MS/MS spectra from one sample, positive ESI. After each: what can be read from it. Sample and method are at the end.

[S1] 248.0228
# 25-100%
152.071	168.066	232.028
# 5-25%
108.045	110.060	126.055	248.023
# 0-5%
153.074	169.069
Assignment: Tentative composition C8H10NO6S+. tR 0.6 min.
Peaks: 108.045 C6H6NO+ (loss of C2H4O5S); 110.060 C6H8NO+ (loss of C2H2O5S); 126.055 C6H8NO2+ (loss of C2H2O4S); 152.071 C8H10NO2+ (loss of O4S); 168.066 C8H10NO3+ (loss of SO3); 248.023 precursor

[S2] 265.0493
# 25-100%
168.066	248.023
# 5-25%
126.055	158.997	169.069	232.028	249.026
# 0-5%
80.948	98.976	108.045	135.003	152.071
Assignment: Likely formula C8H9NO6S ([M+NH4]+, ion C8H13N2O6S+). Likely class: Organic sulfuric acids and derivatives. tR 0.6 min.
Peaks: 108.045 C6H6NO+ (loss of C2H7NO5S); 126.055 C6H8NO2+ (loss of C2H5NO4S); 158.997 C2H7O6S+ (loss of C6H6N2); 168.066 C8H10NO3+ (loss of H3NO3S); 248.023 C8H10NO6S+ (loss of NH3)

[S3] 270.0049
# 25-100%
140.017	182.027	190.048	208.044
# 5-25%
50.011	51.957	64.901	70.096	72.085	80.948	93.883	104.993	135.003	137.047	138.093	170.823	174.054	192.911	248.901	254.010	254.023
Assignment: Likely formula C8H9NO6S ([M+Na]+, ion C8H9NNaO6S+). Likely class: Organic sulfuric acids and derivatives. This ion alone may not settle the call. tR 0.6 min.
Peaks: 137.047 C7H7NO2+•; 140.017 C6H6NOS+ (loss of C2H3NaO5); 174.054 C8H9NNaO2+ (loss of O4S); 190.048 C8H9NNaO3+ (loss of SO3)

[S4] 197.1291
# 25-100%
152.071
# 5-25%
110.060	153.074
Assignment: Composition C10H17N2O2+; not identified further. tR 0.7 min.
Possible structures for C10H13NO2 [M+NH4]+ (probability): phenacetin, CCOc1ccc(NC(C)=O)cc1: 0.50; 3,4-Methylenedioxyamphetamine (MDA), CC(N)Cc1ccc2c(c1)OCO2: 0.04; other: 0.46
Peaks: 110.060 C6H8NO+ (loss of C4H9NO); 152.071 C8H10NO2+ (loss of C2H7N)

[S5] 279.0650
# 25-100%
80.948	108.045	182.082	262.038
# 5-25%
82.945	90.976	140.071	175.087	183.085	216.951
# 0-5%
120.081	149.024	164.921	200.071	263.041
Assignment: Likely formula C9H11NO6S ([M+NH4]+, ion C9H15N2O6S+). Likely class: Organic sulfuric acids and derivatives. tR 0.9 min.
Possible structures for C9H11NO6S [M+NH4]+ (probability): (4-acetamido-2-methoxyphenyl) hydrogen sulfate, COc1cc(NC(C)=O)ccc1OS(=O)(=O)O: 0.21; COc1ccc(NC(C)=O)cc1OS(=O)(=O)O (in silico): 0.09; 2-methoxyacetaminophen sulfate, COc1cc(OS(=O)(=O)O)ccc1NC(C)=O: 0.04; other: 0.66
Peaks: 108.045 C6H6NO+ (loss of C3H9NO5S); 120.081 C8H10N+ (loss of CH5NO6S); 140.071 C7H10NO2+ (loss of C2H5NO4S); 149.024 C8H5O3+ (loss of CH10N2O3S); 182.082 C9H12NO3+ (loss of H3NO3S); 262.038 C9H12NO6S+ (loss of NH3)

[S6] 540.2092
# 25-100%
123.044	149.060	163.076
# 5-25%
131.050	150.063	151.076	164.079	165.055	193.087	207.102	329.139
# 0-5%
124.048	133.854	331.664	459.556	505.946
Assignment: Likely formula C25H30O12 ([M+NH4]+, ion C25H34NO12+). tR 2.8 min.
Possible structures for C25H30O12 [M+NH4]+ (probability): O=C(CCc1ccc(O)c(O)c1)CC(CCc1ccc(O)c(O)c1)OC1OC(C(=O)O)C(O)C(O)C1O (in silico): 0.18; other: 0.82
Peaks: 123.044 C7H7O2+; 131.050 C9H7O+; 149.060 C9H9O2+; 151.076 C9H11O2+; 163.076 C10H11O2+; 165.055 C9H9O3+; 193.087 C11H13O3+; 207.102 C12H15O3+; 329.139 C19H21O5+

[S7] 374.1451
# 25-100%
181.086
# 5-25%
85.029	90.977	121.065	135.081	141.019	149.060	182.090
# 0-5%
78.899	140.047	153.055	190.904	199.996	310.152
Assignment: Likely formula C16H20O9 ([M+NH4]+, ion C16H24NO9+). tR 2.9 min.
Peaks: 85.029 C4H5O2+; 121.065 C8H9O+; 135.081 C9H11O+; 141.019 C6H5O4+; 149.060 C9H9O2+; 181.086 C10H13O3+ (loss of C6H11NO6)

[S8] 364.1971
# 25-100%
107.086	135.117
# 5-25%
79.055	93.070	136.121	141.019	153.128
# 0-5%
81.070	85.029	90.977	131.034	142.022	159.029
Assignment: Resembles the [M+NH4]+ spectrum of 2-(hydroxymethyl)-6-[4-(hydroxymethyl)-1-propan-2-ylcyclohex-3-en-1-yl]oxyoxane-3,4,5-triol (CC(C)C1(OC2OC(CO)C(O)C(O)C2O)CC=C(CO)CC1, m/z 350.2173); the precursor differs by +O -H2. So [M+NH4]+ of C16H26O8. The link is tentative. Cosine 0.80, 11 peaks. tR 3.0 min.
Peaks: 79.055 C6H7+; 81.070 C6H9+; 85.029 C4H5O2+; 93.070 C7H9+; 107.086 C8H11+; 135.117 C10H15+; 141.019 C6H5O4+; 153.128 C10H17O+; 159.029 C6H7O5+

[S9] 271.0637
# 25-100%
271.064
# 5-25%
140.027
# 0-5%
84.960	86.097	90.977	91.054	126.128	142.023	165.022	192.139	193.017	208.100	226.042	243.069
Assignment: [M+H]+ of C15H11ClN2O. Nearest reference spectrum Nordiazepam, O=C1CN=C(c2ccccc2)c2cc(Cl)ccc2N1; the fit is partial, so an isomer is as likely. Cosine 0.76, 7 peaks. tR 3.9 min.
Peaks: 91.054 C7H7+ (loss of C8H5ClN2O); 140.027 C7H7ClN+ (loss of C8H5NO); 165.022 C8H6ClN2+ (loss of C7H6O); 193.017 C9H6ClN2O+ (loss of C6H6); 208.100 C14H12N2+•; 226.042 C14H9ClN+ (loss of CH3NO); 243.069 C14H12ClN2+ (loss of CO); 271.064 precursor

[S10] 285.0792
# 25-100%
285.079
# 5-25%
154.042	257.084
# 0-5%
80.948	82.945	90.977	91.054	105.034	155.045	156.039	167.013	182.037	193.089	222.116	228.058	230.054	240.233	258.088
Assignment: Likely formula C16H13ClN2O ([M+H]+, ion C16H14ClN2O+). Likely class: Benzodiazepines. tR 4.3 min.
Peaks: 91.054 C7H7+ (loss of C9H7ClN2O); 105.034 C7H5O+ (loss of C9H9ClN2); 154.042 C8H9ClN+ (loss of C8H5NO); 182.037 C9H9ClNO+ (loss of C7H5N); 193.089 C14H11N+•; 222.116 C15H14N2+•; 228.058 C14H11ClN+ (loss of C2H3NO); 257.084 C15H14ClN2+ (loss of CO); 285.079 precursor

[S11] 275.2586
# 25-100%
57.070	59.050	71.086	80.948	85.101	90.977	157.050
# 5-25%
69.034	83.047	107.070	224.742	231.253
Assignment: Likely formula C16H34O3 ([M+H]+, ion C16H35O3+). Likely class: Organooxygen compounds. tR 6.2 min.
Possible structures for C16H34O3 [M+H]+ (probability): 1-(1-decoxypropan-2-yloxy)propan-2-ol, CCCCCCCCCCOCC(C)OCC(C)O: 0.36; 2-(2-dodecoxyethoxy)ethanol, CCCCCCCCCCCCOCCOCCO: 0.08; 2-(2-decoxypropoxy)propan-1-ol, CCCCCCCCCCOC(C)COC(C)CO: 0.04; other: 0.52
Peaks: 57.070 C4H9+; 59.050 C3H7O+; 69.034 C4H5O+; 71.086 C5H11+; 85.101 C6H13+ (loss of C10H22O3); 107.070 C4H11O3+ (loss of C12H24)

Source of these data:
Organism: Homo sapiens
Instrument: Q Exactive
Study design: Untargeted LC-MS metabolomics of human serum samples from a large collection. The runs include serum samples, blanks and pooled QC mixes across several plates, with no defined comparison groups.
Material: serum
Title: U19 T1000 Serum Untargeted Metabolomics
